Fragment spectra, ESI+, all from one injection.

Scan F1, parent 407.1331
407.1322 100 C20H23O9+ (precursor)
389.1237 39 C20H21O8+ (H2O lost)
361.1318 26
343.1193 24
375.1190 24
389.1701 20
371.1155 17
297.1121 17 C18H17O4+
269.1177 16 C17H17O3+
271.1317 16
287.1283 14 C17H19O4+
255.1390 14 C17H19O2+
209.0976 13
211.1119 13 C15H15O+
343.1533 13
371.1548 13
325.1075 12 C19H17O5+ (CH6O4 lost)
215.1078 12 C14H15O2+
What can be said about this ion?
Composition C20H23O9+; not identified further. Confidence 0.97. Retention 3.9 min.

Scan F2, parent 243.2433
243.2435 100 C14H31N2O+ (precursor)
184.1698 28 C11H22NO+ (C3H9N lost)
86.0966 22 C5H12N+
99.0805 5 C6H11O+
128.1069 4 C7H14NO+
137.0962 1
197.1327 1
200.0527 1
116.1068 1 C6H14NO+
139.0757 1
197.0969 1
165.0546 1
179.1069 1
169.1005 1
97.0648 1
105.0701 1
215.1062 1
179.0700 1
Annotation?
Composition C14H31N2O+; not identified further. Confidence 0.99. Retention 4.0 min.
Candidates for C14H31N2O [M]+, with the chance of each: CCCCCC(=O)NCCCCC[N+](C)(C)C (in silico) (12%); none of these (88%)

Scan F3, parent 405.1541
405.1525 100 C21H25O8+ (precursor)
387.1444 17 C21H23O7+ (H2O lost)
359.1492 16 C20H23O6+ (CH2O2 lost)
387.1826 15
239.1069 15 C16H15O2+
341.1767 14
299.1293 13
341.1382 13 C20H21O5+ (CH2O2 + H2O lost)
253.1224 12 C17H17O2+
295.1330 10 C19H19O3+
313.1442 10 C19H21O4+ (C2H4O4 lost)
369.1700 10
327.1255 10
255.1393 9
161.0964 9 C11H13O+
107.0858 9 C8H11+
359.1882 8
297.1488 8 C19H21O3+
What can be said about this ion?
Composition C21H25O8+; not identified further. Class: Prenol lipids. Confidence 0.94. Retention 5.5 min.

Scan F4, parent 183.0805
105.0336 100 C7H5O+ benzoyl
183.0804 20 C13H11O+ (precursor)
123.0804 13
113.9638 8
95.0854 6
95.0491 6 C6H7O+ (C7H4 lost)
131.9743 6
118.9675 4
124.0505 4
123.1172 4
109.1014 3
81.0701 3
159.9693 3
137.0963 3
109.0651 2
141.9836 2
107.0858 2
113.0599 2
What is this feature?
Best structure, with high confidence: Benzophenone, O=C(c1ccccc1)c1ccccc1 (C13H10O, [M+H]+). Class: Benzene and substituted derivatives. Confidence 0.93. Retention 9.6 min.
Candidates for C13H10O [M+H]+, with the chance of each: Benzophenone, O=C(c1ccccc1)c1ccccc1 (93%); none of these (7%)

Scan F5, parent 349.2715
349.2716 100 C20H38NaO3+ (precursor)
291.2297 73 C17H32NaO2+ (C3H6O lost)
178.2101 1
144.1734 1
Which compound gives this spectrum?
Composition C20H38NaO3+; not identified further. Confidence 0.93. Retention 10.5 min.

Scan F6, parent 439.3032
439.3034 100 C23H44NaO6+ (precursor)
379.2817 26 C21H40NaO4+ (C2H4O2 lost)
89.0599 18
371.1633 13
133.0860 12
123.0418 10 C5H8NaO2+
90.0633 7
134.0890 5
81.9593 5
168.0087 4
175.8001 4
109.1009 4 C8H13+
What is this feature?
Likely formula C23H44O6 ([M+Na]+, ion C23H44NaO6+). Confidence 0.96. Retention 10.9 min.

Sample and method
Source given for the study: environmental samples
MS platform: Q Exactive
Run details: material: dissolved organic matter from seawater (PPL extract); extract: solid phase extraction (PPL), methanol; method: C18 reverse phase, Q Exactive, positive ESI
Title: Lab ETNP 2017 and 2018
MassIVE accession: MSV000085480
